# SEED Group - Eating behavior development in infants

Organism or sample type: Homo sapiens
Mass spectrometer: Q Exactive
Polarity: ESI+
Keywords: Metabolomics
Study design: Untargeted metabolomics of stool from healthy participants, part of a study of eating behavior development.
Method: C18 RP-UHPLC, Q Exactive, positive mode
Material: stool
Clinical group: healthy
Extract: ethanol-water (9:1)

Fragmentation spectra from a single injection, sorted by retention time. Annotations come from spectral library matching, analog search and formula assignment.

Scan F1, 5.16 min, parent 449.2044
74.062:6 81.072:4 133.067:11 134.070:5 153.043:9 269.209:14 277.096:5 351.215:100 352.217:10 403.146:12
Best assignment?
Unknown.

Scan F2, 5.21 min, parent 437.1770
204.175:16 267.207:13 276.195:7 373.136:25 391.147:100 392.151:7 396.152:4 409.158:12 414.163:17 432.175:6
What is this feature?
No annotation.

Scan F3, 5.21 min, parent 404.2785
81.070:19[C6H9+] 95.086:18[C7H11+] 105.070:23[C8H9+] 107.086:27[C8H11+] 119.086:31[C9H11+] 125.096:33[C8H13O+] 145.101:64[C11H13+] 147.117:64[C11H15+] 159.117:26[C12H15+] 171.138:51[C10H19O2+] 199.148:19[C15H19+] 209.133:19[C16H17+] 322.253:100[C23H32N+ (loss of CH6O4)] 332.237:27[C24H30N+ (loss of H8O4)] 350.248:81[C24H32NO+ (loss of 3 H2O)] 368.259:78[C24H34NO2+ (loss of 2 H2O)] 386.270:22[C24H36NO3+ (loss of H2O)] 404.279:21[C24H38NO4+ (precursor)]
What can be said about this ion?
Likely formula C24H37NO4 ([M+H]+, ion C24H38NO4+). Class: Steroids and steroid derivatives. (p = 0.94)

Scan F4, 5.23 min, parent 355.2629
81.070:13 95.086:15[C7H11+] 107.086:17[C8H11+] 109.101:18[C8H13+] 121.101:15[C9H13+] 135.117:14[C10H15+] 145.101:24[C11H13+] 147.117:25[C11H15+] 149.133:15[C11H17+] 159.117:14[C12H15+] 161.133:16[C12H17+] 199.148:17[C15H19+] 201.164:14[C15H21+] 213.164:15[C16H21+] 215.180:21[C16H23+] 309.257:44[C23H33+ (loss of CH2O2)] 337.252:28[C24H33O+ (loss of H2O)] 355.263:100[C24H35O2+ (precursor)]
Identity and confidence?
Neutral formula C24H38O4 ([M+H-2H2O]+); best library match 12-Ketolithocholic acid, SMILES CC(CCC(=O)O)C1CCC2C3CCC4CC(O)CCC4(C)C3CC(=O)C12C. Class: Lipids and lipid-like molecules > Steroids and steroid derivatives.

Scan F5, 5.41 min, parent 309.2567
81.070:5[C6H9+] 93.070:4[C7H9+] 95.086:5[C7H11+] 105.070:4[C8H9+] 107.086:6[C8H11+] 109.101:4[C8H13+] 121.101:4[C9H13+] 145.101:51[C11H13+] 147.117:7[C11H15+] 149.133:18[C11H17+] 159.117:5[C12H15+] 161.133:6[C12H17+] 199.148:9[C15H19+] 201.164:10[C15H21+] 213.164:7[C16H21+ (loss of C7H12)] 215.180:9[C16H23+ (loss of C7H10)] 227.180:7[C17H23+ (loss of C6H10)] 309.257:100[C23H33+ (precursor)]
Annotation?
The ion is C23H33+. May be an in-source fragment. (p = 0.96)

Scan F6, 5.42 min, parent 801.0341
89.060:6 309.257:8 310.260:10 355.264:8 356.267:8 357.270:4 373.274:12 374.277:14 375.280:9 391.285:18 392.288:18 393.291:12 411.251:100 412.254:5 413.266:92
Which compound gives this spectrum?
Unknown.

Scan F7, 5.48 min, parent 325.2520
81.070:8[C6H9+] 95.086:8[C7H11+] 105.070:9[C8H9+] 107.086:9[C8H11+] 109.101:7[C8H13+] 119.086:6[C9H11+] 145.101:30[C11H13+] 147.117:75[C11H15+] 159.117:10[C12H15+] 161.133:10[C12H17+] 165.127:7[C11H17O+] 197.132:6[C15H17+] 199.148:10[C15H19+] 211.148:6[C16H19+] 213.164:9[C16H21+] 215.180:9[C16H23+] 307.241:26[C23H31+ (loss of H2O)] 325.252:100[C23H33O+ (precursor)]
Annotation?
The ion is C23H33O+. (p = 0.99)

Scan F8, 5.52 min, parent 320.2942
55.055:2[C4H7+] 57.070:1[C4H9+] 69.070:3[C5H9+] 80.050:21[C5H6N+] 81.070:2[C6H9+] 83.086:2[C6H11+] 84.960:1 97.101:1[C7H13+] 123.117:3[C9H15+] 141.128:1[C9H17O+] 257.267:1 320.295:100[C21H38NO+ (precursor)]
Annotation?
The ion is C21H38NO+. (p = 0.93).
Ranked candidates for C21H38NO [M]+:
- 16-pyridin-1-ium-1-ylhexadecan-1-ol, OCCCCCCCCCCCCCCCC[n+]1ccccc1 (0.10)
- something else (0.90)

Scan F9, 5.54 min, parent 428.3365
69.070:4[C5H9+] 81.070:6[C6H9+] 86.097:9[C5H12N+] 95.086:5[C7H11+] 149.096:5[C10H13O+] 296.258:5[C18H34NO2+] 364.321:17[C23H42NO2+ (loss of CH2O2 + H2O)] 382.332:100[C23H44NO3+ (loss of CH2O2)] 383.335:10 410.326:5[C24H44NO4+ (loss of H2O)] 428.337:52[C24H46NO5+ (precursor)]
Which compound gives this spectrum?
Likely formula C24H45NO5 ([M+H]+, ion C24H46NO5+). Class: Carboxylic acids and derivatives. (p = 0.86).
Ranked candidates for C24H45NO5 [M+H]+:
- CCC(C)C(NC(=O)CCCCCCCCCCCCCCCCC(=O)O)C(=O)O (in silico) (0.16)
- CC(C)CC(NC(=O)CCCCCCCCCCCCCCCCC(=O)O)C(=O)O (in silico) (0.04)
- something else (0.80)

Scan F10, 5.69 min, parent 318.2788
55.055:2[C4H7+] 57.070:3[C4H9+] 69.070:5[C5H9+] 71.050:3[C4H7O+] 80.050:24[C5H6N+] 81.070:6[C6H9+] 83.086:7[C6H11+] 85.065:3[C5H9O+] 95.086:5[C7H11+] 97.101:3[C7H13+] 107.086:2[C8H11+] 109.101:4[C8H13+] 123.117:3[C9H15+] 163.148:4[C12H19+] 181.159:37[C12H21O+] 182.162:3 241.180:4 318.279:100[C21H36NO+ (precursor)]
Which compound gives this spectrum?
The ion is C21H36NO+. (p = 1.00)

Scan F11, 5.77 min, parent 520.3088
67.055:33[C5H7+] 81.070:69[C6H9+] 89.060:100[C4H9O2+] 93.070:33[C7H9+] 95.086:73[C7H11+] 107.086:37[C8H11+] 109.101:43[C8H13+] 119.086:45[C9H11+] 121.101:53[C9H13+] 133.086:46 133.101:40 135.117:37[C10H15+] 137.046:33 175.148:54[C13H19+] 195.003:55 203.180:38[C15H23+] 263.200:39[C17H27O2+] 264.268:31[C18H34N+]
Best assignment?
The ion is C23H47NNaO10+. Another ion of the same compound would help confirm this. (p = 0.94)

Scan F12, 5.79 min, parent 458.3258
67.055:3[C5H7+] 70.065:3[C4H8N+] 81.070:6[C6H9+] 84.081:6[C5H10N+] 89.060:13 93.070:4[C7H9+] 95.086:6[C7H11+] 107.085:5[C8H11+] 109.101:7[C8H13+] 119.086:4[C9H11+] 133.086:6 133.101:5 145.101:4[C11H13+] 147.117:5[C11H15+] 161.132:4[C12H17+] 440.316:24[C28H42NO3+ (loss of H2O)] 441.303:4 458.327:100[C28H44NO4+ (precursor)]
Annotation?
The ion is C28H44NO4+. (p = 0.99)

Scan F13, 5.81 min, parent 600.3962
57.070:12[C4H9+] 71.049:7[C4H7O+] 71.086:12[C5H11+] 73.029:8[C3H5O2+] 87.044:70[C4H7O2+] 89.060:54[C4H9O2+] 95.085:7[C7H11+] 101.060:14[C5H9O2+] 107.085:7[C8H11+] 133.086:21 146.060:19 162.055:25[C9H8NO2+] 163.058:9 171.138:100[C10H19O2+] 174.055:12[C10H8NO2+] 177.113:10[C8H17O4+] 192.066:26[C10H10NO3+] 355.263:7
Identity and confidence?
The ion is C28H58NO12+. (p = 0.94)

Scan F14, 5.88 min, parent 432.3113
81.070:19[C6H9+] 89.060:22 95.085:23[C7H11+] 105.070:17[C8H9+] 107.086:17[C8H11+] 109.101:17[C8H13+] 119.085:33[C9H11+] 121.101:17[C9H13+] 133.101:32 135.117:18[C10H15+] 147.117:20[C11H15+] 173.133:18[C13H17+] 175.148:100[C13H19+] 233.070:27 251.080:16 351.268:58[C25H35O+ (loss of CH7NO3)] 379.263:32[C26H35O2+ (loss of 2 H2O + NH3)] 397.274:74[C26H37O3+ (loss of H2O + NH3)]
Best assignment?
Likely formula C26H38O4 ([M+NH4]+, ion C26H42NO4+). (p = 0.99)

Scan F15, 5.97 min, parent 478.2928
62.060:34[C2H8NO+] 67.055:15[C5H7+] 69.070:12[C5H9+] 81.070:33[C6H9+] 89.060:28[C4H9O2+] 93.070:11[C7H9+] 95.085:30[C7H11+] 107.086:9[C8H11+] 109.101:14[C8H13+] 119.085:9[C9H11+] 121.101:12[C9H13+] 133.086:15 199.169:98[C12H23O2+] 200.173:16 306.279:11[C20H36NO+] 337.273:100[C21H37O3+] 338.277:11 433.184:40
What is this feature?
Lipid: LPE 18:2 (C23H44NO7P, [M+H]+).

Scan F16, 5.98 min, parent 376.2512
57.070:59[C4H9+] 69.070:50[C5H9+] 71.086:53[C5H11+] 81.070:50[C6H9+] 83.086:65[C6H11+] 91.054:54[C7H7+] 95.086:51[C7H11+] 97.101:54[C7H13+] 121.101:47[C9H13+] 135.117:55[C10H15+] 149.132:45[C11H17+] 166.053:35[C5H12NO3S+] 199.169:36[C12H23O2+] 219.211:81[C16H27+] 227.182:50[C14H27S+] 237.221:100[C16H29O+] 335.189:37 359.225:67[C19H35O4S+ (loss of NH3)]
Annotation?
Likely formula C19H37NO4S ([M+H]+, ion C19H38NO4S+). (p = 0.91)

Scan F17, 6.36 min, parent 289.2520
69.070:25[C5H9+] 81.070:83[C6H9+] 93.070:35[C7H9+] 95.086:91[C7H11+] 107.086:56[C8H11+] 109.101:72[C8H13+] 119.085:29[C9H11+] 121.101:69[C9H13+] 123.117:45[C9H15+] 135.117:45[C10H15+] 147.117:28[C11H15+] 149.133:73[C11H17+] 161.133:38[C12H17+] 163.148:38[C12H19+] 175.148:30[C13H19+] 231.211:34[C17H27+ (loss of C3H6O)] 271.242:70[C20H31+ (loss of H2O)] 289.252:100[C20H33O+ (precursor)]
What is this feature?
The ion is C20H33O+. (p = 1.00)

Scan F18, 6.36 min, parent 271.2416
81.070:29[C6H9+] 95.086:50[C7H11+] 107.086:21[C8H11+] 109.101:36[C8H13+] 119.086:18[C9H11+] 121.101:23[C9H13+] 123.117:14[C9H15+] 133.101:12 135.117:12[C10H15+] 147.117:17[C11H15+] 149.133:18[C11H17+] 161.133:23[C12H17+] 163.148:17[C12H19+] 175.148:17[C13H19+ (loss of C7H12)] 201.164:14[C15H21+ (loss of C5H10)] 215.180:20[C16H23+ (loss of C4H8)] 230.248:48 271.242:100[C20H31+ (precursor)]
Annotation?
The ion is C20H31+. (p = 1.00)

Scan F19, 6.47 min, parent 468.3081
57.070:12[C4H9+] 62.060:24[C2H8NO+] 71.086:11[C5H11+] 81.070:6[C6H9+] 83.086:4[C6H11+] 85.101:7[C6H13+] 89.060:6[C4H9O2+] 95.086:7[C7H11+] 109.101:5[C8H13+] 155.010:8[C3H8O5P+] 199.169:11[C12H23O2+] 296.294:9[C19H38NO+] 327.289:100[C20H39O3+] 328.293:9 407.245:6
Best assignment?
lysophosphatidylethanolamine; LPE 17:0; C22H46NO7P; [M+H]+.

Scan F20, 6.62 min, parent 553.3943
89.060:12[C4H9O2+] 133.086:5 227.201:100[C14H27O2+] 228.204:22
Which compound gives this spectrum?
The ion is C28H57O10+. (p = 0.99)

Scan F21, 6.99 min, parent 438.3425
57.070:45[C4H9+] 59.050:31[C3H7O+] 71.086:40[C5H11+] 85.101:30[C6H13+] 87.044:23[C4H7O2+] 89.060:71[C4H9O2+] 97.101:7[C7H13+] 103.039:100[C4H7O3+] 103.075:75[C5H11O2+] 121.086:16[C5H13O3+] 131.070:15[C6H11O3+] 133.086:36 147.065:10[C6H11O4+] 147.101:9[C7H15O3+] 207.123:21[C9H19O5+] 227.201:69[C14H27O2+] 235.117:13[C10H19O6+] 253.128:9[C10H21O7+]
Which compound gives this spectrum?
Likely formula C22H44O7 ([M+NH4]+, ion C22H48NO7+). (p = 0.96).
Ranked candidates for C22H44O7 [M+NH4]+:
- 3,6,9,12,15-Pentaoxaheptacosanoicacid, CCCCCCCCCCCCOCCOCCOCCOCCOCC(=O)O (0.30)
- CCCCCCCCCCCCOC(=O)COCCOCCOCCOCCO (in silico) (0.04)
- something else (0.66)

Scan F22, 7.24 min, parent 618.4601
57.070:31[C4H9+] 71.086:71[C5H11+] 73.029:29[C3H5O2+] 73.065:10[C4H9O+] 85.101:42[C6H13+] 87.044:52[C4H7O2+] 89.060:100 117.055:30[C5H9O3+] 121.065:26[C8H9O+] 131.070:17[C6H11O3+] 133.086:59 135.080:8[C9H11O+] 147.080:17[C10H11O+] 149.096:9[C10H13O+] 165.091:16[C10H13O2+] 177.112:16 247.206:37[C17H27O+] 291.232:39[C19H31O2+]
What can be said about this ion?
Likely formula C33H60O9 ([M+NH4]+, ion C33H64NO9+). (p = 0.94)

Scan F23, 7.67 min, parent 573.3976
57.070:1[C4H9+] 59.050:1[C3H7O+] 69.070:1[C5H9+] 71.086:2[C5H11+] 73.029:1[C3H5O2+] 81.070:1[C6H9+] 83.086:1[C6H11+] 87.044:2[C4H7O2+] 89.060:6[C4H9O2+] 95.086:1[C7H11+] 109.101:1[C8H13+] 120.966:8 133.086:3 164.008:12 171.138:1[C10H19O2+] 177.112:1[C8H17O4+] 331.172:2[C14H28NaO7+] 573.398:100[C29H58NaO9+ (precursor)]
Annotation?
Likely formula C29H58O9 ([M+Na]+, ion C29H58NaO9+). Another ion of the same compound would help confirm this. (p = 0.91)

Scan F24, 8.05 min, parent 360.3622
58.066:19[C3H8N+] 84.081:2[C5H10N+] 91.054:49[C7H7+] 255.232:5 268.300:26[C18H38N+ (loss of C7H8)] 269.303:2 360.363:100[C25H46N+ (precursor)]
Which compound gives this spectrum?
The ion is C25H46N+. Class: Benzene and substituted derivatives. (p = 1.00)

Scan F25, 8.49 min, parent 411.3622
69.070:38[C5H9+] 81.070:52[C6H9+] 95.086:87[C7H11+] 107.085:38[C8H11+] 109.101:100[C8H13+] 119.086:37[C9H11+] 121.101:38[C9H13+] 123.117:32[C9H15+] 135.117:35[C10H15+] 149.133:30[C11H17+] 159.117:32[C12H15+] 175.148:35[C13H19+] 187.148:38[C14H19+] 215.180:28[C16H23+] 229.195:36[C17H25+] 241.195:72[C18H25+] 393.354:70[C29H45+ (loss of H2O)] 411.367:38[C29H47O+ (precursor)]
Which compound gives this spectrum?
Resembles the [M+H-H2O]+ spectrum of 24(S)-hydroxycholesterol (CC(C)C(O)CCC(C)C1CCC2C3CC=C4CC(O)CCC4(C)C3CCC12C, m/z 385.3465); the precursor differs by +C2H2. (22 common, 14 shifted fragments) That gives C29H47O+. Suggests C2H2 more (two carbons and a double bond). The formula is firmer than the structure.

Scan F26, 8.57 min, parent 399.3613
69.070:35[C5H9+] 83.086:31[C6H11+] 95.086:43[C7H11+] 97.101:29[C7H13+] 107.086:30[C8H11+] 109.101:34[C8H13+] 119.086:31[C9H11+] 121.101:33[C9H13+] 147.117:35[C11H15+] 159.117:31[C12H15+] 161.133:35[C12H17+] 173.133:33[C13H17+] 201.164:49[C15H21+] 215.180:46[C16H23+] 227.180:68[C17H23+] 245.190:46[C17H25O+] 381.352:100[C28H45+ (loss of H2O)] 399.363:62[C28H47O+ (precursor)]
Identity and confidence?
The ion is C28H47O+. Class: Steroids and steroid derivatives. (p = 1.00)

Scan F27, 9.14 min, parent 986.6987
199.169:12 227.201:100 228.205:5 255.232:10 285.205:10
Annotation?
No confident match or formula.

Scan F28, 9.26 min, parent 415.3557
57.070:5[C4H9+] 71.086:4[C5H11+] 89.060:8 151.075:100[C9H11O2+] 165.092:5[C10H13O2+] 177.091:33[C11H13O2+] 191.107:28[C12H15O2+] 205.122:17[C13H17O2+] 415.355:4[C28H47O2+ (precursor)]
Which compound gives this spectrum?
The ion is C28H47O2+. (p = 0.99).
Ranked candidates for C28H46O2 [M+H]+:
- CC(C)=CCCC(C)CCCC(C)CCCC1(C)CCc2cc(O)c(C)c(C)c2O1 (0.15)
- CC(C)=CCCC(C)CCCC(C)CCCC1(C)CCc2c(C)c(O)cc(C)c2O1 (0.07)
- something else (0.78)

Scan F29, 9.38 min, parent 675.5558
81.070:10[C6H9+] 95.086:12[C7H11+] 107.086:8[C8H11+] 109.101:11[C8H13+] 121.101:10[C9H13+] 135.117:12[C10H15+] 147.117:9[C11H15+] 149.133:11[C11H17+] 163.148:9[C12H19+] 201.164:8[C15H21+] 215.180:8[C16H23+] 221.154:8[C14H21O2+] 247.242:7[C18H31+] 265.252:14[C18H33O+] 283.262:14[C18H35O2+] 339.269:19[C24H35O+] 357.279:100[C24H37O2+] 358.283:12
Which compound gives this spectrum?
The ion is C42H75O6+. (p = 0.90)
